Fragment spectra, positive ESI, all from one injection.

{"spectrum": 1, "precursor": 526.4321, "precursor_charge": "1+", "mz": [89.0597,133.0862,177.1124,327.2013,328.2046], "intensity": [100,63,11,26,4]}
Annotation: C27H60NO8+; most likely C27H56O8 as [M+NH4]+. No structure assigned. Class: Organooxygen compounds. RT = 373 s.
Assigned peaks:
- 327.2013 C14H31O8+
Chance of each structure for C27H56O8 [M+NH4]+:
- CCCCCCCCCCCCCOCCOCCOCCOCCOCCOCCOCCO (0.19)
- CCCCCCCCCCCC(C)OCCOCCOCCOCCOCCOCCOCCO (in silico) (0.10)
- not listed (0.71)

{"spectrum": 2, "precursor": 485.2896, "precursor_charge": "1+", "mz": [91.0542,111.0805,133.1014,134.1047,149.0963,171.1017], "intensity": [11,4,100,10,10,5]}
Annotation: Level 3: C29H40O6 | [M+H]+ | CCCc1ccc(C2OC(C(O)CO)C3OC(c4ccc(CCC)cc4)OC(CCC)C3O2)cc1 or isomer. RT = 377 s.
Assigned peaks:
- 149.0963 C10H13O+
- 133.1014 C10H13+
- 111.0805 C7H11O+
- 91.0542 C7H7+

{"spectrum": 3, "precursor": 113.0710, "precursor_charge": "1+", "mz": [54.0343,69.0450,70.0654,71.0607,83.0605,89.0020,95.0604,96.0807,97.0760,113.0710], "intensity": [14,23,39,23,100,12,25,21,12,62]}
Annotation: C5H9N2O+; most likely C5H8N2O as [M+H]+. No structure assigned. RT = 436 s.
Assigned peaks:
- 113.0710 precursor
- 95.0604 C5H7N2+
- 83.0605 C4H7N2+
- 71.0607 C3H7N2+
- 70.0654 C4H8N+
- 69.0450 C3H5N2+
- 54.0343 C3H4N+

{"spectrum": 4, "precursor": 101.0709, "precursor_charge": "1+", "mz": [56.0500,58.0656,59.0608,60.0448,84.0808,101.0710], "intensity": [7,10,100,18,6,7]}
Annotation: C4H9N2O+; most likely C4H8N2O as [M+H]+. No structure assigned. RT = 463 s.
Assigned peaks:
- 101.0710 precursor
- 60.0448 C2H6NO+
- 59.0608 C2H7N2+
- 58.0656 C3H8N+
- 56.0500 C3H6N+

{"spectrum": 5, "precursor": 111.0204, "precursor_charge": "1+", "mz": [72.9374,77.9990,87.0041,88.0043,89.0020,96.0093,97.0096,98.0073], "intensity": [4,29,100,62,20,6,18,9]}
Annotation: No confident match or formula. RT = 349 s

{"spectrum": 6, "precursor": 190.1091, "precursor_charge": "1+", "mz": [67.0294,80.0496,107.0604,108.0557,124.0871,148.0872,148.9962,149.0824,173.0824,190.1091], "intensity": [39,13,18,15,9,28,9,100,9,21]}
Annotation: Composition C9H12N5+; not identified further. RT = 452 s.
Assigned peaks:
- 190.1091 precursor
- 173.0824 C9H9N4+
- 149.0824 C7H9N4+
- 148.0872 C8H10N3+
- 124.0871 C6H10N3+
- 108.0557 C5H6N3+
- 107.0604 C6H7N2+
- 80.0496 C5H6N+
- 67.0294 C3H3N2+

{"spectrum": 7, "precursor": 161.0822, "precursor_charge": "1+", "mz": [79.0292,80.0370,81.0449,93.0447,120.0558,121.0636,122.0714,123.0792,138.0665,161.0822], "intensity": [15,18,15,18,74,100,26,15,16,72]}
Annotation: Composition C8H9N4+; not identified further. RT = 451 s.
Assigned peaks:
- 161.0822 precursor
- 122.0714 C6H8N3+
- 121.0636 C6H7N3+•
- 120.0558 C6H6N3+
- 93.0447 C5H5N2+
- 81.0449 C4H5N2+
- 80.0370 C4H4N2+•
- 79.0292 C4H3N2+

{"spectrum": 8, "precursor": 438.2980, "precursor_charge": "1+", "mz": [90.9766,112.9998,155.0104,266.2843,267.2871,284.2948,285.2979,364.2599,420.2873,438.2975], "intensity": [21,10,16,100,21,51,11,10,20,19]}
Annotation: Level 3: C21H44NO6P | [M+H]+ | LPE O-16:1 or isomer. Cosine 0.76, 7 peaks. RT = 325 s.
Assigned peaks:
- 438.2975 precursor
- 420.2873 C21H43NO5P+
- 284.2948 C18H38NO+
- 266.2843 C18H36N+
- 155.0104 C3H8O5P+

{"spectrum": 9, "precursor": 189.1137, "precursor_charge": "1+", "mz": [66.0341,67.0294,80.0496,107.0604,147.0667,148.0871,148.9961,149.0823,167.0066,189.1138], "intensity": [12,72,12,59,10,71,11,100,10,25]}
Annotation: Tentative composition C10H13N4+. RT = 464 s.
Assigned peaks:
- 189.1138 precursor
- 149.0823 C7H9N4+
- 148.0871 C8H10N3+
- 147.0667 C7H7N4+
- 107.0604 C6H7N2+
- 80.0496 C5H6N+
- 67.0294 C3H3N2+
- 66.0341 C4H4N+

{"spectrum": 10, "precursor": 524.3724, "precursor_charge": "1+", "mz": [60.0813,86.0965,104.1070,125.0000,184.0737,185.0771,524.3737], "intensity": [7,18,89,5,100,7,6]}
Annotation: [M+H]+ of LPC 18:0, C26H54NO7P (rule-based lipid annotation). The spectrum gives chain length, not branching or attachment site. RT = 350 s.
Assigned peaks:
- 524.3737 precursor
- 184.0737 C5H15NO4P+
- 125.0000 C2H6O4P+
- 104.1070 C5H14NO+
- 86.0965 C5H12N+
- 60.0813 C3H10N+

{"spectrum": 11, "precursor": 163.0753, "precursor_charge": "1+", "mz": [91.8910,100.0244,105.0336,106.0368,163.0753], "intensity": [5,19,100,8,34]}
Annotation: Composition C10H11O2+; not identified further. May be an in-source fragment. RT = 337 s.
Assigned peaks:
- 163.0753 precursor
- 105.0336 C7H5O+

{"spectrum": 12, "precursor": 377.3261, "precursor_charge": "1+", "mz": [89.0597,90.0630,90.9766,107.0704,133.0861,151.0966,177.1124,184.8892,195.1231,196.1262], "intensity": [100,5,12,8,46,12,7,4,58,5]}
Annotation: C21H45O5+; most likely C21H44O5 as [M+H]+. No structure assigned. RT = 379 s.
Assigned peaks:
- 195.1231 C8H19O5+
- 151.0966 C6H15O4+
- 107.0704 C4H11O3+
Chance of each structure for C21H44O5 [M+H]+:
- 2-[2-[2-(2-tridecoxyethoxy)ethoxy]ethoxy]ethanol, CCCCCCCCCCCCCOCCOCCOCCOCCO (0.46)
- 2-[2-[2-[2-(11-methyldodecoxy)ethoxy]ethoxy]ethoxy]ethanol, CC(C)CCCCCCCCCCOCCOCCOCCOCCO (0.03)
- not listed (0.51)

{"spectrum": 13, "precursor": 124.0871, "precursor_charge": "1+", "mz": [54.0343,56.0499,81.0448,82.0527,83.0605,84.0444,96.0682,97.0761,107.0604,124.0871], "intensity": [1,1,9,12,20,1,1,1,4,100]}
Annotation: Composition C6H10N3+; not identified further. RT = 447 s.
Assigned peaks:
- 124.0871 precursor
- 107.0604 C6H7N2+
- 97.0761 C5H9N2+
- 83.0605 C4H7N2+
- 81.0448 C4H5N2+
- 56.0499 C3H6N+
- 54.0343 C3H4N+

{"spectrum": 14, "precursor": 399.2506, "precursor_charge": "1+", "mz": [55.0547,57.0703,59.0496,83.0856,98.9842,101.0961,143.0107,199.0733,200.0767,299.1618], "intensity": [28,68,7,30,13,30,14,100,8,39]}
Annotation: Tri(butoxyethyl)phosphate, CCCCOCCOP(=O)(OCCOCCCC)OCCOCCCC; C18H39O7P, [M+H]+. No standard was run. RT = 335 s.
Assigned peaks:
- 299.1618 C12H28O6P+ (*OP(=O)(OCCOCCCC)OCCOCCCC)
- 199.0733 C6H16O5P+
- 143.0107 C2H8O5P+
- 101.0961 C6H13O+ (*CCOCCCC)
- 98.9842 H4O4P+
- 83.0856 C6H11+
- 59.0496 C3H7O+
- 57.0703 C4H9+ (*CCCC)
- 55.0547 C4H7+
Chance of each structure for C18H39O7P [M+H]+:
- Tri(butoxyethyl)phosphate, CCCCOCCOP(=O)(OCCOCCCC)OCCOCCCC (0.96)
- not listed (0.04)

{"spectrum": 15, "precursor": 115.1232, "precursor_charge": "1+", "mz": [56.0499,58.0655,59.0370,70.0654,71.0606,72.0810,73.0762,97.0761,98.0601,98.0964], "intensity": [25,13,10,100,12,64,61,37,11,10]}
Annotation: C6H15N2+; most likely C6H14N2 as [M+H]+. No structure assigned. RT = 458 s.
Assigned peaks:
- 98.0964 C6H12N+
- 73.0762 C3H9N2+
- 72.0810 C4H10N+
- 71.0606 C3H7N2+
- 70.0654 C4H8N+
- 58.0655 C3H8N+
- 56.0499 C3H6N+

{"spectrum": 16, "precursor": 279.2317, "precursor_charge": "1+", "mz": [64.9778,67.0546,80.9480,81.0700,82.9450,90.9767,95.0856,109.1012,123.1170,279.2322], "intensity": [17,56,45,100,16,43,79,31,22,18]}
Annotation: Composition C18H31O2+; not identified further. Class: Fatty Acyls. RT = 325 s.
Assigned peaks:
- 279.2322 precursor
- 123.1170 C9H15+
- 109.1012 C8H13+
- 95.0856 C7H11+
- 81.0700 C6H9+
- 67.0546 C5H7+

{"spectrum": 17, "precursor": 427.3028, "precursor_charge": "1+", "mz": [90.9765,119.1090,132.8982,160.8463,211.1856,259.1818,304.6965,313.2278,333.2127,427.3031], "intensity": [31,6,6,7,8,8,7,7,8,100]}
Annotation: Unknown. RT = 376 s

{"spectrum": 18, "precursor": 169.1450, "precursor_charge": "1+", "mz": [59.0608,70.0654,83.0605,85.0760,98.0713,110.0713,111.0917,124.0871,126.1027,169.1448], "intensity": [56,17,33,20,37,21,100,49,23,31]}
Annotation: Composition C8H17N4+; not identified further. RT = 439 s.
Assigned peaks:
- 169.1448 precursor
- 126.1027 C6H12N3+
- 124.0871 C6H10N3+
- 111.0917 C6H11N2+
- 110.0713 C5H8N3+
- 98.0713 C4H8N3+
- 85.0760 C4H9N2+
- 83.0605 C4H7N2+
- 70.0654 C4H8N+
- 59.0608 C2H7N2+

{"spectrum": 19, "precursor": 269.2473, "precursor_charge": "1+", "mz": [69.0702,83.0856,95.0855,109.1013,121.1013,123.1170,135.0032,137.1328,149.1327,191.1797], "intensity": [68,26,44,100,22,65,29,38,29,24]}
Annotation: Composition C17H33O2+; not identified further. RT = 341 s.
Assigned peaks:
- 191.1797 C14H23+
- 137.1328 C10H17+
- 123.1170 C9H15+
- 121.1013 C9H13+
- 109.1013 C8H13+
- 95.0855 C7H11+
- 83.0856 C6H11+
- 69.0702 C5H9+

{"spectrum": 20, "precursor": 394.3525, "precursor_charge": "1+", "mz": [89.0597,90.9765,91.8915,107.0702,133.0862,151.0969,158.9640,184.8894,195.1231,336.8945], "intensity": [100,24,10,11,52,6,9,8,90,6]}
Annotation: C21H48NO5+; most likely C21H44O5 as [M+NH4]+. No structure assigned. RT = 410 s.
Assigned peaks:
- 195.1231 C8H19O5+
- 151.0969 C6H15O4+
- 107.0702 C4H11O3+
Chance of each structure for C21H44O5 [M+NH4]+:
- 2-[2-[2-(2-tridecoxyethoxy)ethoxy]ethoxy]ethanol, CCCCCCCCCCCCCOCCOCCOCCOCCO (0.13)
- 2-[2-[2-(2-tridecan-7-yloxyethoxy)ethoxy]ethoxy]ethanol, CCCCCCC(CCCCCC)OCCOCCOCCOCCO (0.06)
- CCCCCCCCCCCC(C)OCCOCCOCCOCCO (in silico) (0.04)
- not listed (0.77)

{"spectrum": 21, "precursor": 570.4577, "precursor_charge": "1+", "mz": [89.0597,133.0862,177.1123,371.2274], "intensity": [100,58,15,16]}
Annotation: C29H64NO9+; most likely C29H60O9 as [M+NH4]+. No structure assigned. Class: Organooxygen compounds. RT = 372 s.
Assigned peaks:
- 371.2274 C16H35O9+
- 177.1123 C8H17O4+
- 133.0862 C6H13O3+
- 89.0597 C4H9O2+
Chance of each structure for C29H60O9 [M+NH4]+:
- CCCCCCCCCCCC(C)OCCOCCOCCOCCOCCOCCOCCOCCO (0.26)
- CCCCCCCCCCCCCOCCOCCOCCOCCOCCOCCOCCOCCO (0.14)
- CCCCCCCCCCC(CC)OCCOCCOCCOCCOCCOCCOCCOCCO (in silico) (0.04)
- CCCCCCC(CCCCCC)OCCOCCOCCOCCOCCOCCOCCOCCO (in silico) (0.03)
- not listed (0.53)

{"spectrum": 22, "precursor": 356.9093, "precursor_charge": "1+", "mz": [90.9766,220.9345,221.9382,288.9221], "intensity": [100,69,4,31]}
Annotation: Unassigned. RT = 362 s

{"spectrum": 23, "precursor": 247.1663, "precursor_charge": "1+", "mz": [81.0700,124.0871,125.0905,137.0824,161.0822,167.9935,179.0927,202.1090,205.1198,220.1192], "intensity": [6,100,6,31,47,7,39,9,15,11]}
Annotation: Composition C12H19N6+; not identified further. RT = 450 s.
Assigned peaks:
- 205.1198 C9H13N6+
- 202.1090 C10H12N5+
- 161.0822 C8H9N4+
- 137.0824 C6H9N4+
- 124.0871 C6H10N3+
- 81.0700 C6H9+

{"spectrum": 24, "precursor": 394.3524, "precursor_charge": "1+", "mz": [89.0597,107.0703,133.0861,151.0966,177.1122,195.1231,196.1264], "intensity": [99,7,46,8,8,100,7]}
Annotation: C21H48NO5+; most likely C21H44O5 as [M+NH4]+. No structure assigned. Class: Organooxygen compounds. RT = 377 s.
Assigned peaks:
- 195.1231 C8H19O5+
- 151.0966 C6H15O4+
- 107.0703 C4H11O3+
Chance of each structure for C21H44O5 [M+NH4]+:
- 2-[2-[2-(2-tridecoxyethoxy)ethoxy]ethoxy]ethanol, CCCCCCCCCCCCCOCCOCCOCCOCCO (0.13)
- 2-[2-[2-(2-tridecan-7-yloxyethoxy)ethoxy]ethoxy]ethanol, CCCCCCC(CCCCCC)OCCOCCOCCOCCO (0.06)
- CCCCCCCCCCCC(C)OCCOCCOCCOCCO (in silico) (0.04)
- not listed (0.77)

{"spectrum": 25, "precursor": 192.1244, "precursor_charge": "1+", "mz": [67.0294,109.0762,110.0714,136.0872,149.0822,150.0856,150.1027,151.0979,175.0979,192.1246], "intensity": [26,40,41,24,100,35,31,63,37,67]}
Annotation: Tentative composition C9H14N5+. RT = 462 s.
Assigned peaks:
- 192.1246 precursor
- 175.0979 C9H11N4+
- 151.0979 C7H11N4+
- 150.1027 C8H12N3+
- 149.0822 C7H9N4+
- 136.0872 C7H10N3+
- 110.0714 C5H8N3+
- 109.0762 C6H9N2+
- 67.0294 C3H3N2+

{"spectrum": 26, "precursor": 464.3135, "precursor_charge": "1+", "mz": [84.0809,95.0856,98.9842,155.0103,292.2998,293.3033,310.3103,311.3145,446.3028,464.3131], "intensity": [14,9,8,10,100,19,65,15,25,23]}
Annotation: C23H47NO6P+; most likely C23H46NO6P as [M+H]+. No structure assigned. RT = 332 s.
Assigned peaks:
- 464.3131 precursor
- 446.3028 C23H45NO5P+
- 310.3103 C20H40NO+
- 292.2998 C20H38N+
- 155.0103 C3H8O5P+
- 98.9842 H4O4P+
- 95.0856 C7H11+
- 84.0809 C5H10N+
Chance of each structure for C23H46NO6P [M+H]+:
- CCCCCC=CCC=CCCCCCCCCNCCOP(=O)(O)OCC(O)CO (in silico) (0.13)
- not listed (0.87)

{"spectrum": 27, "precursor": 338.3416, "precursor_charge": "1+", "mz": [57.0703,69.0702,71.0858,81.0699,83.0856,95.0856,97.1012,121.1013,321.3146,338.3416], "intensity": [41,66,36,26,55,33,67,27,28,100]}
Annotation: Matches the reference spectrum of FA 22:1 amide: C22H43NO, ion [M+H]+. RT = 454 s.
Assigned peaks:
- 338.3416 precursor
- 321.3146 C22H41O+
- 121.1013 C9H13+
- 97.1012 C7H13+
- 95.0856 C7H11+
- 83.0856 C6H11+
- 81.0699 C6H9+
- 71.0858 C5H11+
- 69.0702 C5H9+
- 57.0703 C4H9+

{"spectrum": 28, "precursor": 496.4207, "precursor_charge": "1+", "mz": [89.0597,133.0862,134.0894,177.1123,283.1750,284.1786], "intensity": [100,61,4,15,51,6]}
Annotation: C26H58NO7+; most likely C26H54O7 as [M+NH4]+. No structure assigned. RT = 396 s.
Assigned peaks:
- 283.1750 C12H27O7+
Chance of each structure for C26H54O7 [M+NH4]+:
- 3,6,9,12,15,18-Hexaoxadotriacontan-1-ol, CCCCCCCCCCCCCCOCCOCCOCCOCCOCCOCCO (0.30)
- CCCCCCCCCCCCC(C)OCCOCCOCCOCCOCCOCCO (in silico) (0.07)
- not listed (0.63)

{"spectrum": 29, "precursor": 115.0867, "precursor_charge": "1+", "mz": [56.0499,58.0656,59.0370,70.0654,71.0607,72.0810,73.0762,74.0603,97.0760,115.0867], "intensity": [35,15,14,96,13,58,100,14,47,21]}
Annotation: C5H11N2O+; most likely C5H10N2O as [M+H]+. No structure assigned. RT = 447 s.
Assigned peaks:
- 115.0867 precursor
- 97.0760 C5H9N2+
- 74.0603 C3H8NO+
- 73.0762 C3H9N2+
- 72.0810 C4H10N+
- 71.0607 C3H7N2+
- 70.0654 C4H8N+
- 58.0656 C3H8N+
- 56.0499 C3H6N+

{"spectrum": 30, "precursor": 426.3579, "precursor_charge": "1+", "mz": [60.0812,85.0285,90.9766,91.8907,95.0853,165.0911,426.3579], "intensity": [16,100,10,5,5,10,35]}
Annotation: Composition C25H48NO4+; not identified further. RT = 331 s.
Assigned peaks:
- 426.3579 precursor
- 165.0911 C10H13O2+
- 95.0853 C7H11+
- 85.0285 C4H5O2+
- 60.0812 C3H10N+

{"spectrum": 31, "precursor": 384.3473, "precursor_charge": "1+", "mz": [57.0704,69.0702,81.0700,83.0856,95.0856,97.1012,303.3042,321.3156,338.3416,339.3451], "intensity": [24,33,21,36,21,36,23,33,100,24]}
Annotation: C23H46NO3+; most likely C23H45NO3 as [M+H]+. No structure assigned. RT = 420 s.
Assigned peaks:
- 338.3416 C22H44NO+
- 321.3156 C22H41O+
- 303.3042 C22H39+
- 97.1012 C7H13+
- 95.0856 C7H11+
- 83.0856 C6H11+
- 81.0700 C6H9+
- 69.0702 C5H9+
- 57.0704 C4H9+
Chance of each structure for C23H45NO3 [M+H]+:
- 23-amino-23-oxotricosanoic acid, NC(=O)CCCCCCCCCCCCCCCCCCCCCC(=O)O (0.14)
- not listed (0.86)

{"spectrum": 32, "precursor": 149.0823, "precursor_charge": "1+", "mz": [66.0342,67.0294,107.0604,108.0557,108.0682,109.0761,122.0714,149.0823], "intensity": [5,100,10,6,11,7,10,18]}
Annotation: Composition C7H9N4+; not identified further. RT = 447 s.
Assigned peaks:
- 149.0823 precursor
- 122.0714 C6H8N3+
- 109.0761 C6H9N2+
- 108.0682 C6H8N2+•
- 108.0557 C5H6N3+
- 107.0604 C6H7N2+
- 67.0294 C3H3N2+
- 66.0342 C4H4N+

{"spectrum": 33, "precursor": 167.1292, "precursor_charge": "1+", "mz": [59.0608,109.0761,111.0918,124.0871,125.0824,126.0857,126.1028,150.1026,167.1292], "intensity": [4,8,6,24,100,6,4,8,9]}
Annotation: Composition C8H15N4+; not identified further. RT = 444 s.
Assigned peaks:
- 167.1292 precursor
- 150.1026 C8H12N3+
- 126.1028 C6H12N3+
- 125.0824 C5H9N4+
- 124.0871 C6H10N3+
- 111.0918 C6H11N2+
- 109.0761 C6H9N2+
- 59.0608 C2H7N2+

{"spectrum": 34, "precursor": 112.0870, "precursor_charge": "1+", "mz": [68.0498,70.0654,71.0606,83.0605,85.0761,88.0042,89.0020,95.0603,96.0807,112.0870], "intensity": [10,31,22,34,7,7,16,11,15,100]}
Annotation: Composition C5H10N3+; not identified further. RT = 467 s.
Assigned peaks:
- 112.0870 precursor
- 95.0603 C5H7N2+
- 85.0761 C4H9N2+
- 83.0605 C4H7N2+
- 71.0606 C3H7N2+
- 70.0654 C4H8N+
- 68.0498 C4H6N+

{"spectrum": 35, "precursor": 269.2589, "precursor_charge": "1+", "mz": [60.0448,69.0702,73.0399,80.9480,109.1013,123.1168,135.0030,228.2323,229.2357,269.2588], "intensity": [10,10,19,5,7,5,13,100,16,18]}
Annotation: Composition C16H33N2O+; not identified further. Another ion of the same compound would help confirm this. RT = 344 s.
Assigned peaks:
- 269.2588 precursor
- 228.2323 C14H30NO+
- 123.1168 C9H15+
- 109.1013 C8H13+
- 73.0399 C2H5N2O+
- 69.0702 C5H9+
- 60.0448 C2H6NO+

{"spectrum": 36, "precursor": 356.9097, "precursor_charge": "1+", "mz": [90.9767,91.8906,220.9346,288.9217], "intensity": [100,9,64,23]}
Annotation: Unknown. RT = 351 s

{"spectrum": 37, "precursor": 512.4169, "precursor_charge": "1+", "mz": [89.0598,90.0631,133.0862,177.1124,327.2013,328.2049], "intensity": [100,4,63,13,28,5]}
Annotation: C26H58NO8+; most likely C26H54O8 as [M+NH4]+. No structure assigned. Class: Organooxygen compounds. RT = 354 s.
Assigned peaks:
- 327.2013 C14H31O8+
- 177.1124 C8H17O4+
- 133.0862 C6H13O3+
- 89.0598 C4H9O2+
Chance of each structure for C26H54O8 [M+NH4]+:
- Dodecylheptaglycol, CCCCCCCCCCCCOCCOCCOCCOCCOCCOCCOCCO (0.30)
- CCCCCCCCCCC(C)OCCOCCOCCOCCOCCOCCOCCO (in silico) (0.05)
- not listed (0.65)

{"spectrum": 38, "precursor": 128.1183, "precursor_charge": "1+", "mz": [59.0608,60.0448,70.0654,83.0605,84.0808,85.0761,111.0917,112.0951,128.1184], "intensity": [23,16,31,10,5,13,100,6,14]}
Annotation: Composition C6H14N3+; not identified further. RT = 461 s.
Assigned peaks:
- 128.1184 precursor
- 111.0917 C6H11N2+
- 85.0761 C4H9N2+
- 84.0808 C5H10N+
- 83.0605 C4H7N2+
- 70.0654 C4H8N+
- 59.0608 C2H7N2+
Chance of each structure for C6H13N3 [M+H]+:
- 2-(2-methyl-4,5-dihydroimidazol-1-yl)ethanamine, CC1=NCCN1CCN (0.10)
- not listed (0.90)

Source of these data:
Species: Homo sapiens
Acquired on: Q Exactive
Study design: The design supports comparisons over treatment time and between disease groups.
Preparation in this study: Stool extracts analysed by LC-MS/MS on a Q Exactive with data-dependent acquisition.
Clinical group: ulcerative colitis
Time: week 0
Material: feces
Title: Untargeted Metabolomics Samples UCSD
